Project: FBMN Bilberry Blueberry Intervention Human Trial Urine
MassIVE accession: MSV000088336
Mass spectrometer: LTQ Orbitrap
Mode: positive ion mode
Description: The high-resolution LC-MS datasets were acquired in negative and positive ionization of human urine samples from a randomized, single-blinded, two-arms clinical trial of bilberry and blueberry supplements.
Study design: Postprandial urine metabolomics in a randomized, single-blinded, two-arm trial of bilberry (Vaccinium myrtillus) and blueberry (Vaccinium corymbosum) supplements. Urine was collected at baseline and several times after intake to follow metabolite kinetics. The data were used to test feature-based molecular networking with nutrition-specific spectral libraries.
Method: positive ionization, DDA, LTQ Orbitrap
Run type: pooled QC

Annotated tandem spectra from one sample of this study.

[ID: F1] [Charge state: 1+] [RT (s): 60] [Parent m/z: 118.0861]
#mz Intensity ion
51.968 5
56.049 5 C3H6N+ (loss of C2H6O2)
58.065 100 C3H8N+ (loss of C2H4O2)
67.061 4
70.921 4
74.060 53 C3H8NO+ (loss of C2H4O)
85.050 4
88.867 7
90.998 6
91.004 7
91.014 11
91.025 11
91.041 8
91.045 6
91.054 10
91.064 6
91.071 9
91.083 6
91.096 6
91.107 7
91.116 8
91.128 5
94.963 5
95.949 4
101.930 4
102.055 91 C4H8NO2+ (loss of CH4)
103.063 21
114.053 4
//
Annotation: Composition C5H12NO2+; not identified further.

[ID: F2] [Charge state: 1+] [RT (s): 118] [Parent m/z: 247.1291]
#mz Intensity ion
70.922 2
72.081 15 C4H10N+ (loss of C6H9NO5)
91.008 3
91.031 7
91.039 3
91.046 3
91.066 2
91.072 3
91.082 3
91.100 2
91.126 4
118.086 100 C5H12NO2+ (loss of C5H7NO3)
127.133 2
127.145 3
130.050 2
143.033 4
144.081 2
184.097 7 C9H14NO3+ (loss of CH5NO2)
189.886 2
189.911 3
189.948 3
189.987 3
190.077 3
190.101 2
200.857 4
229.096 7
229.119 9
230.102 29 C10H16NO5+ (loss of NH3)
//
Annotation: Ion C10H19N2O5+, likely [M+H]+ of C10H18N2O5; structure open. Class: Carboxylic acids and derivatives.
Ranked candidates for C10H18N2O5 [M+H]+: gamma-glutamylvaline, CC(C)C(NC(=O)CCC(N)C(=O)O)C(=O)O 51%; 2-amino-5-[[(1S)-1-carboxybutyl]amino]-5-oxopentanoic acid, CCCC(NC(=O)CCC(N)C(=O)O)C(=O)O 8%; not listed 41%

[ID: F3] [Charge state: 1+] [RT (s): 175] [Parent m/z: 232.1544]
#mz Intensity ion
70.921 5
85.028 72 C4H5O2+ (loss of C7H17NO2)
88.868 4
91.023 8
91.039 7 C3H7O3+ (loss of C8H15NO)
91.049 4
91.055 6 C7H7+ (loss of C4H15NO4)
91.082 4
91.088 6
127.124 6
127.137 4
127.154 4
127.164 5
143.035 6
173.081 100 C8H13O4+ (loss of C3H9N)
189.878 5
189.895 7
189.960 5
190.007 6
190.034 4
190.090 5
190.109 4
190.170 4
190.185 5
191.772 4
199.953 5
200.856 7
207.874 5
//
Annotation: acylcarnitine; CAR 4:0; C11H21NO4; [M+H]+. Branching and the place of the chain on the backbone are not determined.

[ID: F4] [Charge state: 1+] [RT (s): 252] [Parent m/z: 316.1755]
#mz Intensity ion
91.037 6
91.049 7
91.053 7 C7H7+
91.076 9 C4H11O2+
91.085 8
91.110 8
109.065 14 C7H9O+
127.075 5 C7H11O2+ (loss of C8H15NO4)
137.060 100 C8H9O2+ (loss of C7H17NO4)
143.034 8
155.070 64 C8H11O3+ (loss of C7H15NO3)
173.082 7
189.958 6
189.978 7
190.007 11
190.062 8
190.102 6
190.127 7
190.163 6
190.204 6
191.768 9
199.952 7
200.855 10
207.865 7
239.091 46 C12H15O5+ (loss of C3H11NO)
257.102 61 C12H17O6+ (loss of C3H9N)
263.076 7
307.678 5
//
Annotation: Composition C15H26NO6+; not identified further. Class: Fatty Acyls.

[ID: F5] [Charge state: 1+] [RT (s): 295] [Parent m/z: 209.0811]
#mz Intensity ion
51.966 3
70.921 3
88.867 4
91.063 4
91.067 3
91.073 3
91.076 3
91.089 7
91.097 9
91.107 7
91.121 3
91.126 4
113.096 4
143.042 5
147.045 4
149.060 42 C9H9O2+ (loss of C2H4O2)
170.987 3
190.020 5
190.042 7
190.102 3
190.121 6
190.137 4
190.199 6
190.226 5
191.070 100 C11H11O3+ (loss of H2O)
191.105 4
191.780 6
200.853 6
//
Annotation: Composition C11H13O4+; not identified further.

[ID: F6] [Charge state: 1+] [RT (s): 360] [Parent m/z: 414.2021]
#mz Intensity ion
127.157 4
143.036 7
173.096 4 C12H13O+
173.106 4
176.107 11 C11H14NO+
190.165 8
190.196 11
190.232 8
199.945 8
200.848 11
207.859 8
221.129 41 C12H17N2O2+ (loss of C10H11NO3)
249.124 100 C13H17N2O3+ (loss of C9H11NO2)
263.071 10
278.980 4
283.685 20
314.363 6
314.693 5
314.859 4
341.205 5
341.311 26
341.413 4
348.919 6
353.267 6
358.974 4
378.183 7
392.017 4
396.192 16 C22H26N3O4+ (loss of H2O)
//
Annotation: Ion C22H28N3O5+, likely [M+H]+ of C22H27N3O5; structure open.
Ranked candidates for C22H27N3O5 [M+H]+: Thr-Phe-Phe, CC(O)C(N)C(=O)NC(Cc1ccccc1)C(=O)NC(Cc1ccccc1)C(=O)O 19%; SKL-NP, COc1ccc(N2CCN(C(=O)CC(OC(N)=O)c3ccccc3)CC2)cc1OC 10%; Phe-Thr-Phe, CC(O)C(NC(=O)C(N)Cc1ccccc1)C(=O)NC(Cc1ccccc1)C(=O)O 4%; not listed 67%

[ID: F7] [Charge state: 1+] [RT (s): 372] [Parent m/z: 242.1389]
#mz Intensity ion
70.921 5
84.044 13 C4H6NO+ (loss of C8H14O3)
88.865 6
91.074 8
91.081 5
91.097 12
91.105 6
91.112 7
91.117 7
91.122 3
91.126 5
102.055 5 C4H8NO2+ (loss of C8H12O2)
130.050 100 C5H8NO3+ (loss of C7H12O)
143.039 7
173.075 4
190.047 8
190.084 7
190.119 10
190.172 5
190.189 7
190.217 8
190.239 4
191.774 8
196.134 4
199.946 5
200.848 9
207.861 4
214.144 17 C11H20NO3+ (loss of CO)
//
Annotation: Composition C12H20NO4+; not identified further. Class: Carboxylic acids and derivatives.

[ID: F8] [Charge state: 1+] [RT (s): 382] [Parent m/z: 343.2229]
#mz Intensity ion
91.064 5
91.073 6
91.086 6 C3H11N2O+
91.099 4
91.111 6
91.123 8
94.028 7 C5H4NO+
112.039 14 C5H6NO2+
112.112 7 C7H14N+
140.107 7 C8H14NO+
143.042 5
144.102 12 C7H14NO2+ (loss of C10H17NO3)
164.107 7 C10H14NO+ (loss of C7H17NO4)
182.118 28 C10H16NO2+ (loss of C7H15NO3)
190.036 5
190.070 7 C7H12NO5+ (loss of C10H19N)
190.126 6
190.184 5
190.243 5
191.781 6
200.128 100 C10H18NO3+ (loss of C7H13NO2)
200.846 8
214.071 7 C9H12NO5+ (loss of C8H19N)
263.068 6
266.139 6
283.685 13
284.149 59 C14H22NO5+ (loss of C3H9N)
341.364 18
//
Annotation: Composition C17H31N2O5+; not identified further. Class: Fatty Acyls.

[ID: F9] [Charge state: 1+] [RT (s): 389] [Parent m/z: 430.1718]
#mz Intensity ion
163.075 1
191.107 58 C12H15O2+
200.851 1
219.102 100 C13H15O3+
237.112 31 C13H17O4+ (loss of C6H11NO6)
253.141 3
254.139 47 C13H20NO4+ (loss of C6H8O6)
255.123 4
331.118 4
341.358 3
359.113 4
377.123 25 C19H21O8+ (loss of 2 H2O + NH3)
395.134 39 C19H23O9+ (loss of H2O + NH3)
412.283 1
413.145 2
//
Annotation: Composition C19H28NO10+; not identified further.

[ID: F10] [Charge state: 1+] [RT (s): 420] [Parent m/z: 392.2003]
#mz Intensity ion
108.044 1
120.081 1
129.070 3
146.096 4
156.011 49 C6H6NO2S+
164.107 6 C10H14NO+
200.144 7 C14H18N+ (loss of C6H12N2O3S)
200.851 1
201.152 3
202.159 9 C14H20N+ (loss of C6H10N2O3S)
216.139 6 C14H18NO+ (loss of C6H12N2O2S)
217.170 3
218.154 5 C14H20NO+ (loss of C6H10N2O2S)
219.186 2
220.170 2
227.084 1
237.196 1
241.101 100 C11H17N2O2S+ (loss of C9H13NO)
255.116 1
271.110 2
341.366 3
357.163 13 C20H25N2O2S+ (loss of H2O + NH3)
374.190 10 C20H28N3O2S+ (loss of H2O)
375.174 12 C20H27N2O3S+ (loss of NH3)
//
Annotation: Ion C20H30N3O3S+, likely [M+H]+ of C20H29N3O3S; structure open. Class: Benzene and substituted derivatives.
Ranked candidates for C20H29N3O3S [M+H]+: CC(C)CN(CC(O)C(N)Cc1ccccc1)S(=O)(=O)c1ccc(N)cc1 56%; not listed 44%

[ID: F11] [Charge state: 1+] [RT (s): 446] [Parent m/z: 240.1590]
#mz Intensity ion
70.921 9
83.062 6
88.863 13
120.139 7
143.024 8
143.036 15
152.869 5
170.970 7
190.191 15
190.200 15
190.221 8
190.238 8
191.772 13
199.944 10
200.845 17
204.146 6
205.122 43 C13H17O2+ (loss of H2O + NH3)
207.852 9
207.895 6
222.149 100 C13H20NO2+ (loss of H2O)
223.938 6
//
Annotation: Composition C13H22NO3+; not identified further.

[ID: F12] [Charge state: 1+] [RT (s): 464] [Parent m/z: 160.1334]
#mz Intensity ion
51.965 2
70.921 3
84.066 1
88.863 2
91.099 2
91.106 2
91.117 4
91.124 5
95.953 2
114.128 100 C7H16N+ (loss of CH2O2)
143.053 4
149.099 2
153.813 1
157.001 3
//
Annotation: Composition C8H18NO2+; not identified further.

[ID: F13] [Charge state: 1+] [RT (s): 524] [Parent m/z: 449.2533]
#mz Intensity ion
143.043 14
156.991 6
163.894 5
190.083 6
190.102 11
190.115 7
190.138 5
190.158 7
190.178 13
190.237 10
191.780 11
199.942 9
200.841 14
207.860 6
255.211 100 C19H27+ (loss of C6H10O7)
263.072 10
273.222 58 C19H29O+ (loss of C6H8O6)
279.155 5
283.786 5
307.700 7
314.209 6
314.383 10
340.695 5
341.332 19
341.365 23
353.233 7
413.232 6 C25H33O5+ (loss of 2 H2O)
431.244 21
//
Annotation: Composition C25H37O7+; not identified further.
